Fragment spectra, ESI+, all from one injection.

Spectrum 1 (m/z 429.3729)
85.101;6 C6H13+
95.086;8 C7H11+
149.096;11 C10H13O+
163.112;25 C11H15O+
165.091;100 C10H13O2+
175.112;7 C12H15O+
177.091;12 C11H13O2+
191.107;11 C12H15O2+
201.127;6 C14H17O+
205.122;14 C13H17O2+
219.138;7 C14H19O2+
429.372;39 C29H49O2+ precursor
Result: The ion is C29H49O2+. It comes off at 6.6 min.
Structure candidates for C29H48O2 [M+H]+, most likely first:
  Cc1c(C)c2c(c(C)c1O)CCC(C)(C=CCC(C)CCCC(C)CCCC(C)C)O2 26%
  something else 74%

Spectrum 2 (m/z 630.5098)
79.054;19 C6H7+
81.070;37 C6H9+
93.070;25 C7H9+
95.086;33 C7H11+
105.070;11 C8H9+
107.086;16 C8H11+
109.101;21 C8H13+
119.085;13 C9H11+
121.101;20 C9H13+
133.101;12 C10H13+
135.117;15 C10H15+
149.133;11 C11H17+
261.222;16 C18H29O+
335.258;100 C21H35O3+
Result: Lipid: DG 18:3_18:3 (C39H64O5, [M+NH4]+). Double-bond positions are not determined. It comes off at 6.6 min.

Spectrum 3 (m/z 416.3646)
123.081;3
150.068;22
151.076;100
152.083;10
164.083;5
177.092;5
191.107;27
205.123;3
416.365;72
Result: No confident match or formula. It comes off at 6.7 min.

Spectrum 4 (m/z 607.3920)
252.842;3
327.079;44 C18H16O4P+
383.142;53 C22H24O4P+
439.203;57 C26H32O4P+
495.266;100 C30H40O4P+
551.330;33 C34H48O4P+ loss of C4H8
Result: Likely formula C38H55O4P ([M+H]+, ion C38H56O4P+). It comes off at 6.7 min.
Structure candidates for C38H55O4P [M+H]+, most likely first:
  CC(C)(C)c1ccc(OP(=O)(Oc2ccc(C(C)(C)C)cc2C(C)(C)C)Oc2ccc(C(C)(C)C)cc2C(C)(C)C)cc1 (in silico) 15%
  (2-tert-butylphenyl) bis(2,4-ditert-butylphenyl) phosphate, CC(C)(C)c1ccc(OP(=O)(Oc2ccccc2C(C)(C)C)Oc2ccc(C(C)(C)C)cc2C(C)(C)C)c(C(C)(C)C)c1 14%
  something else 71%

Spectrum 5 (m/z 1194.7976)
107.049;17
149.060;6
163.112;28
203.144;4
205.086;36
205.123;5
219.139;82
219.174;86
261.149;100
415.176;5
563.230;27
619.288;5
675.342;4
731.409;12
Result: Unknown. It comes off at 6.8 min.

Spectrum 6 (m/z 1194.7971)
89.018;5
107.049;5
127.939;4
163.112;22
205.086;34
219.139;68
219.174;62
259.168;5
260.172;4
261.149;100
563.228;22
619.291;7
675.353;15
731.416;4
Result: Not annotated. It comes off at 6.8 min.

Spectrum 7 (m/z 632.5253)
79.055;21 C6H7+
81.070;60 C6H9+
91.054;17 C7H7+
93.070;27 C7H9+
95.086;64 C7H11+
107.086;22 C8H11+
109.101;35 C8H13+
121.101;22 C9H13+
123.117;15 C9H15+
135.117;17 C10H15+
261.222;27 C18H29O+
335.258;94 C21H35O3+
337.274;100 C21H37O3+
597.489;29 C39H65O4+ loss of H2O + NH3
Result: Level 3: DG 18:2_18:3 | C39H66O5 | [M+NH4]+. It comes off at 6.9 min.

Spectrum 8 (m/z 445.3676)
81.070;50 C6H9+
83.086;43 C6H11+
93.070;28 C7H9+
95.086;49 C7H11+
97.101;45 C7H13+
107.086;25 C8H11+
109.101;33 C8H13+
137.060;57 C8H9O2+
139.075;100 C8H11O2+
149.133;26 C11H17+
151.075;30 C9H11O2+
165.091;31 C10H13O2+
399.365;28
417.373;44 C28H49O2+ loss of CO
Result: The ion is C29H49O3+. It comes off at 6.9 min.

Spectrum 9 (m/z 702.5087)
79.054;7 C6H7+
81.070;14 C6H9+
83.086;7 C6H11+
85.101;7 C6H13+
93.070;11 C7H9+
95.086;19 C7H11+
97.101;6 C7H13+
107.086;6 C8H11+
109.101;9 C8H13+
121.101;8 C9H13+
135.117;5 C10H15+
169.026;7 C4H10O5P+
313.272;4
573.488;100 C37H65O4+
Result: The ion is C38H73NO8P+. It comes off at 7.0 min.

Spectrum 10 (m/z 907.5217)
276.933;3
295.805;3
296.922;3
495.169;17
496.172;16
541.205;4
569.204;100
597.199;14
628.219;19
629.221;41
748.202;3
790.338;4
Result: No confident match or formula. It comes off at 7.1 min.

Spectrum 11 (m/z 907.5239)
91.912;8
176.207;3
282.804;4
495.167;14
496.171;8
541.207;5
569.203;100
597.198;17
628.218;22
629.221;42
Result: Unknown. It comes off at 7.1 min.

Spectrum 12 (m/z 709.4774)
81.070;16 C6H9+
83.086;3
85.102;3
91.910;4
93.070;4
95.086;18 C7H11+
109.101;4
134.982;100 CH5NaO4P+
244.822;3
453.238;4 C22H39NaO6P+
508.669;3
575.503;17
597.485;86
709.475;28 C38H71NaO8P+ precursor
Result: Likely formula C38H71O8P ([M+Na]+, ion C38H71NaO8P+). It comes off at 7.2 min.
Structure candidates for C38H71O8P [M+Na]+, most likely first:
  CCCCCC=CCC=CCCCCCCCC(=O)OC(COC(=O)CCCCCCCCCCCCCCC)COP(=O)(O)OC 30%
  CCCCCC=CCC=CCCCCCCCC(=O)OCC(COP(=O)(O)OC)OC(=O)CCCCCCCCCCCCCCC (in silico) 5%
  CCCCCCC=CCC=CCCCCCCCC(=O)OC(COC(=O)CCCCCCCCCCCCCC)COP(=O)(O)OC 4%
  CCCCCC=CCC=CCCCCCCCCCC(=O)OC(COC(=O)CCCCCCCCCCCCC)COP(=O)(O)OC 3%
  something else 58%

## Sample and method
Organism: Cucumis melo
Mass spectrometer: Q Exactive
This injection: treatment: Bacillus FZB42; material: stem 3
Project: bacterized plants
